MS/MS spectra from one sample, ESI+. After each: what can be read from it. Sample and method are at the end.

{"SpectrumId": "F1", "ParentMz": 888.7990, "PrecursorCharge": "1+", "peak_list": {"888.7961": [1.00, "C56H106NO6+ (precursor)"],"871.7628": 0.08,"870.8594": 0.07,"617.5547": 0.01,"615.5309": 0.11,"603.5285": 0.15,"601.5185": [0.32, "C39H69O4+"],"591.5319": [0.37, "C38H71O4+"],"589.5171": [0.41, "C38H69O4+"],"587.5018": [0.04, "C38H67O4+"],"577.5087": [0.06, "C36H67NO4+•"],"575.5013": [0.09, "C37H67O4+"],"339.2881": 0.01,"265.2523": 0.01}}
ID: Lipid: TG 53:3 (C56H102O6, [M+NH4]+). Sum composition; the individual chains are not resolved. Retention time: 637 s.

{"SpectrumId": "F2", "ParentMz": 926.8143, "PrecursorCharge": "1+", "peak_list": {"926.8109": [1.00, "C59H108NO6+ (precursor)"],"923.8355": 0.02,"909.7884": [0.20, "C59H105O6+ loss of NH3"],"891.7768": [0.02, "C59H103O5+ loss of H2O + NH3"],"653.5482": [0.13, "C43H73O4+"],"629.5459": 0.04,"627.5326": [0.27, "C41H71O4+"],"625.5185": [0.18, "C41H69O4+"],"605.5494": [0.44, "C39H73O4+"],"603.5327": [0.13, "C39H71O4+"],"579.5305": 0.03,"577.5176": [0.13, "C37H69O4+"],"341.3045": [0.04, "C21H41O3+"],"339.2881": [0.04, "C21H39O3+"],"315.2710": 0.02,"287.2373": [0.05, "C20H31O+"],"269.2271": [0.03, "C20H29+"],"203.1788": [0.03, "C15H23+"]}}
ID: Level 3: TG 56:5 | C59H104O6 | [M+NH4]+. Retention time: 637 s.

{"SpectrumId": "F3", "ParentMz": 952.8304, "PrecursorCharge": "1+", "peak_list": {"952.8282": [1.00, "C61H110NO6+ (precursor)"],"949.7731": 0.01,"935.8007": 0.17,"917.7916": [0.01, "C61H105O5+ loss of H2O + NH3"],"679.5675": [0.04, "C45H75O4+"],"655.5619": 0.04,"653.5466": 0.18,"651.5288": 0.10,"631.5588": 0.02,"629.5565": 0.01,"627.5228": 0.01,"625.5167": [0.01, "C41H69O4+"],"605.5430": 0.07,"603.5309": 0.15,"577.5159": 0.03,"341.3029": 0.01,"315.2686": [0.01, "C22H35O+"],"313.2545": [0.01, "C22H33O+"]}}
ID: Formula only (level 4): ion C61H110NO6+; adduct uncertain. Retention time: 638 s.

{"SpectrumId": "F4", "ParentMz": 838.7873, "PrecursorCharge": "1+", "peak_list": {"838.7845": [1.00, "C52H104NO6+ (precursor)"],"593.5381": 0.02,"579.5361": [0.12, "C37H71O4+"],"565.5175": [0.68, "C36H69O4+"],"551.5031": [0.31, "C35H67O4+"],"537.4860": [0.13, "C34H65O4+"]}}
ID: Lipid: TG 49:0 (C52H100O6, [M+NH4]+). Retention time: 645 s.

{"SpectrumId": "F5", "ParentMz": 864.8000, "PrecursorCharge": "1+", "peak_list": {"864.7967": [1.00, "C54H106NO6+ (precursor)"],"605.5479": [0.09, "C39H73O4+"],"593.5493": 0.02,"591.5332": [0.65, "C38H71O4+"],"579.5325": [0.08, "C37H71O4+"],"577.5171": [0.52, "C37H69O4+"],"565.5173": [0.58, "C36H69O4+"],"563.5019": [0.15, "C36H67O4+"],"551.5005": 0.06}}
ID: Lipid: TG 51:1 (C54H102O6, [M+NH4]+). Sum composition; the individual chains are not resolved. Retention time: 646 s.

{"SpectrumId": "F6", "ParentMz": 890.8157, "PrecursorCharge": "1+", "peak_list": {"890.8130": [1.00, "C56H108NO6+ (precursor)"],"873.7868": 0.02,"619.5590": 0.02,"617.5458": 0.22,"605.5458": 0.06,"603.5316": 0.17,"593.5486": [0.06, "C38H73O4+"],"591.5320": [0.42, "C38H71O4+"],"589.5162": [0.08, "C38H69O4+"],"579.5305": 0.03,"577.5159": 0.21}}
ID: Lipid: TG 53:2 (C56H104O6, [M+NH4]+). Sum composition; the individual chains are not resolved. Retention time: 651 s.

{"SpectrumId": "F7", "ParentMz": 916.8295, "PrecursorCharge": "1+", "peak_list": {"916.8302": [1.00, "C58H110NO6+ (precursor)"],"909.7837": 0.03,"899.8063": [0.02, "C58H107O6+ loss of NH3"],"898.8919": 0.19,"645.5851": [0.02, "C42H77O4+"],"643.5650": [0.05, "C42H75O4+"],"634.6405": 0.02,"629.5451": 0.01,"619.5637": [0.09, "C40H75O4+"],"617.5458": 0.28,"615.5366": [0.06, "C40H71O4+"],"614.6251": [0.02, "C42H80NO+"],"612.8833": 0.02,"605.5499": [0.03, "C39H73O4+"],"603.5330": [0.19, "C39H71O4+"],"601.5159": 0.02,"575.5015": [0.05, "C37H67O4+"],"264.2676": [0.02, "C18H34N+"]}}
ID: [M+NH4]+ of TG 55:3, C58H106O6 (rule-based lipid annotation). Only the total of carbons and double bonds is known. Retention time: 653 s.

{"SpectrumId": "F8", "ParentMz": 892.8331, "PrecursorCharge": "1+", "peak_list": {"892.8282": [1.00, "C56H110NO6+ (precursor)"],"621.5817": [0.01, "C40H77O4+"],"619.5615": 0.15,"607.5660": [0.02, "C39H75O4+"],"605.5482": [0.28, "C39H73O4+"],"593.5471": 0.32,"591.5322": [0.34, "C38H71O4+"],"579.5314": 0.06,"577.5163": [0.04, "C37H69O4+"]}}
ID: Level 3: TG 53:1 | C56H106O6 | [M+NH4]+. Only the total of carbons and double bonds is known. Retention time: 660 s.

{"SpectrumId": "F9", "ParentMz": 918.8500, "PrecursorCharge": "1+", "peak_list": {"918.8436": [1.00, "C58H112NO6+ (precursor)"],"901.8147": 0.01,"647.5955": [0.02, "C42H79O4+"],"645.5790": [0.07, "C42H77O4+"],"633.5782": 0.01,"631.5623": 0.04,"621.5799": [0.05, "C40H77O4+"],"619.5627": 0.31,"617.5453": 0.17,"605.5446": 0.14,"603.5327": [0.09, "C39H71O4+"],"591.5332": [0.04, "C38H71O4+"],"589.5147": 0.01,"577.5207": [0.03, "C37H69O4+"],"575.4999": 0.03}}
ID: triacylglycerol; TG 55:2; C58H108O6; [M+NH4]+. Retention time: 661 s.

{"SpectrumId": "F10", "ParentMz": 880.8319, "PrecursorCharge": "1+", "peak_list": {"880.8251": [0.65, "C55H110NO6+ (precursor)"],"877.9969": 0.04,"607.5621": 0.81,"579.5308": 1.00,"551.5016": [0.06, "C35H67O4+"]}}
ID: [M+NH4]+ of TG 52:0, C55H106O6 (rule-based lipid annotation). Retention time: 665 s.

{"SpectrumId": "F11", "ParentMz": 906.8482, "PrecursorCharge": "1+", "peak_list": {"906.8414": [1.00, "C57H112NO6+ (precursor)"],"633.5791": [0.20, "C41H77O4+"],"607.5622": 0.73,"605.5470": 1.00,"579.5325": [0.05, "C37H71O4+"],"577.5178": [0.14, "C37H69O4+"]}}
ID: [M+NH4]+ of TG 54:1, C57H108O6 (rule-based lipid annotation). Retention time: 668 s.

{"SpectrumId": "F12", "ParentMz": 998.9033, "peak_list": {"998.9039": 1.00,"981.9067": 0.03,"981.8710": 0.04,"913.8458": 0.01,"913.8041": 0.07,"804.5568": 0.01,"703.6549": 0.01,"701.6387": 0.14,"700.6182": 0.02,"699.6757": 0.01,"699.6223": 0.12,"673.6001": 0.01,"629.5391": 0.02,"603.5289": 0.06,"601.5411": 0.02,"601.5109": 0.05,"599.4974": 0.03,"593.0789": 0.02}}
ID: Unknown. Retention time: 669 s.

{"SpectrumId": "F13", "ParentMz": 958.8779, "PrecursorCharge": "1+", "peak_list": {"958.8792": [1.00, "C61H116NO6+ (precursor)"],"941.8488": [0.05, "C61H113O6+ loss of NH3"],"923.8206": 0.01,"687.6197": [0.03, "C44H81NO4+•"],"685.6104": [0.05, "C45H81O4+"],"663.6202": 0.01,"661.6081": 0.19,"659.5964": [0.25, "C43H79O4+"],"658.5784": 0.01,"657.5778": 0.04,"635.5925": 0.01,"631.5667": [0.01, "C41H75O4+"],"629.5450": 0.02,"603.5322": [0.07, "C39H71O4+"],"601.5144": 0.16,"575.5040": [0.04, "C37H67O4+"],"573.4846": 0.02}}
ID: [M+NH4]+ of TG 58:3, C61H112O6 (rule-based lipid annotation). Retention time: 671 s.

{"SpectrumId": "F14", "ParentMz": 894.8442, "PrecursorCharge": "1+", "peak_list": {"894.8445": [1.00, "C56H112NO6+ (precursor)"],"649.6113": [0.06, "C42H81O4+"],"635.5934": 0.05,"621.5797": [0.12, "C40H77O4+"],"607.5618": 0.19,"593.5476": [0.38, "C38H73O4+"],"579.5393": [0.03, "C37H71O4+"],"565.5182": [0.02, "C36H69O4+"],"551.5040": [0.03, "C35H67O4+"],"537.4897": [0.02, "C34H65O4+"],"523.4718": [0.02, "C33H63O4+"],"509.4525": 0.03}}
ID: Level 3: TG 53:0 | C56H108O6 | [M+NH4]+. Retention time: 674 s.

{"SpectrumId": "F15", "ParentMz": 920.8591, "PrecursorCharge": "1+", "peak_list": {"920.8582": [1.00, "C58H114NO6+ (precursor)"],"675.6247": 0.03,"663.6250": 0.02,"661.6121": [0.03, "C43H81O4+"],"649.6091": 0.10,"647.5905": 0.18,"635.5978": [0.02, "C41H79O4+"],"633.5801": [0.03, "C41H77O4+"],"621.5786": [0.13, "C40H77O4+"],"619.5647": [0.10, "C40H75O4+"],"607.5632": [0.03, "C39H75O4+"],"605.5470": 0.04,"591.5352": [0.02, "C38H71O4+"],"577.5163": [0.07, "C37H69O4+"],"551.5042": [0.02, "C35H67O4+"],"549.4841": 0.02,"535.4681": 0.03,"521.4543": [0.02, "C33H61O4+"]}}
ID: [M+NH4]+ of TG 55:1, C58H110O6 (rule-based lipid annotation). Only the total of carbons and double bonds is known. Retention time: 674 s.

{"SpectrumId": "F16", "ParentMz": 642.6011, "PrecursorCharge": "1+", "peak_list": {"642.6010": [0.09, "C39H80NO5+ (precursor)"],"607.5637": [1.00, "C39H75O4+ loss of H2O + NH3"],"369.3507": 0.30,"341.3035": [0.21, "C21H41O3+"]}}
ID: [M+NH4]+ of DG 18:0_18:0, C39H76O5 (rule-based lipid annotation). Retention time: 680 s.

{"SpectrumId": "F17", "ParentMz": 922.8742, "PrecursorCharge": "1+", "peak_list": {"922.8722": [1.00, "C58H116NO6+ (precursor)"],"691.6589": [0.01, "C45H87O4+"],"677.6397": 0.07,"663.6248": 0.10,"651.6046": 0.05,"649.6109": [0.24, "C42H81O4+"],"635.5957": [0.02, "C41H79O4+"],"623.5649": [0.02, "C39H75O5+"],"621.5806": [0.10, "C40H77O4+"],"607.5641": [0.04, "C39H75O4+"],"601.5168": 0.01,"579.5306": 0.01,"565.5217": [0.01, "C36H69O4+"],"551.5027": [0.05, "C35H67O4+"],"537.4891": [0.06, "C34H65O4+"],"523.4651": 0.03,"509.4544": [0.01, "C32H61O4+"],"369.3527": [0.02, "C27H45+"]}}
ID: triacylglycerol; TG 55:0; C58H112O6; [M+NH4]+. Retention time: 689 s.

{"SpectrumId": "F18", "ParentMz": 918.8807, "PrecursorCharge": "1+", "peak_list": {"901.8664": 0.16,"673.6471": [0.06, "C45H85O3+"],"647.6300": 0.22,"645.6157": [1.00, "C43H81O3+"],"621.6153": [0.64, "C41H81O3+"],"619.6007": [0.58, "C41H79O3+"],"617.5883": [0.07, "C41H77O3+"],"613.8920": 0.04,"603.5295": 0.05,"577.5181": [0.04, "C37H69O4+"],"575.5064": 0.19,"369.3429": 0.03,"59.0633": 0.04}}
ID: Best ion formula, uncertain: C59H116NO5+. Retention time: 694 s.

{"SpectrumId": "F19", "ParentMz": 962.9079, "PrecursorCharge": "1+", "peak_list": {"962.9060": [1.00, "C61H120NO6+ (precursor)"],"691.6532": 0.04,"689.6396": 0.29,"677.6481": 0.01,"663.6235": 0.27,"661.6122": [0.06, "C43H81O4+"],"605.5512": [0.04, "C39H73O4+"],"577.5154": 0.22,"549.4863": [0.02, "C35H65O4+"]}}
ID: Level 3: TG 58:1 | C61H116O6 | [M+NH4]+. Retention time: 699 s.

{"SpectrumId": "F20", "ParentMz": 988.9241, "PrecursorCharge": "1+", "peak_list": {"988.9229": [1.00, "C63H122NO6+ (precursor)"],"906.8112": 0.01,"903.7510": 0.01,"743.7139": [0.01, "C46H95O6+"],"717.6741": [0.04, "C47H89O4+"],"715.6564": [0.12, "C47H87O4+"],"703.6629": [0.01, "C46H87O4+"],"691.6631": [0.10, "C45H87O4+"],"689.6432": [0.14, "C45H85O4+"],"687.6229": 0.06,"677.6359": 0.02,"663.6486": 0.01,"605.5461": 0.02,"603.5334": [0.08, "C39H71O4+"],"577.5295": 0.03,"577.5030": 0.02,"575.4963": 0.04,"549.4971": 0.01}}
ID: [M+NH4]+ of TG 60:2, C63H118O6 (rule-based lipid annotation). Retention time: 705 s.

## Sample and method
Organism or sample type: Homo sapiens
Sample: method: positive mode QTOF; material: fasted plasma; clinical group: bipolar disorder (type I)
Project: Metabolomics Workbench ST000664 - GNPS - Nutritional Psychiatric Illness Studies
